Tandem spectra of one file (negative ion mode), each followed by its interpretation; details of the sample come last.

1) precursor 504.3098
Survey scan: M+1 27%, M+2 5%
78.9586=70 O3P-
152.9952=25
168.0424=35
224.0684=116 C7H15NO5P-
242.0790=25
279.2316=999 C18H31O2-
280.2350=48
504.3081=75 precursor
Composition C25H47NO7P-; not identified further. Likely class: Glycerophospholipids. Retention time: 10.3 min. Energy setting: 35.

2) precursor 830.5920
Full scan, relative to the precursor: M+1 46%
78.9588=44 O3P-
168.0427=50 C4H11NO4P-
224.0688=28
279.2322=999 C18H31O2-
281.2478=224 C18H33O2-
283.2634=386 C18H35O2-
307.2640=28
311.1682=79
770.5691=138
Lipid: PC 36:2 (C44H84NO8P, [M+HCOO]-). Retention time: 10.3 min. Energy setting: 35.

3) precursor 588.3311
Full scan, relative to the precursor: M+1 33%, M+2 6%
78.9586=167 O3P-
112.9851=35
152.9955=58 C3H6O5P-
168.0425=78 C4H11NO4P-
206.1992=32
224.0686=236 C7H15NO5P-
225.0721=58
242.0792=61 C7H17NO6P-
259.2421=56 C19H31-
260.2456=97
303.2324=464
304.2357=999
325.0089=27
336.9910=22
528.3094=34
529.3124=334
Lipid: LPC 20:4 (C28H50NO7P, [M+HCOO]-). Retention time: 10.3 min. Energy setting: 35.

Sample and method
Sample origin: Homo sapiens
MS platform: Thermo Orbitrap Fusion Lumos Tribrid
Preparation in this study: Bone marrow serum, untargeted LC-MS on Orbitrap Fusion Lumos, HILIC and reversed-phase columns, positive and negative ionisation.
Clinical group: leukemia, long-term responder to CD19 CAR T therapy
Time: day 28 after CAR T infusion
Material: bone marrow serum
Treatment: CD19 CAR T cell therapy
Method: reversed-phase negative
Dataset: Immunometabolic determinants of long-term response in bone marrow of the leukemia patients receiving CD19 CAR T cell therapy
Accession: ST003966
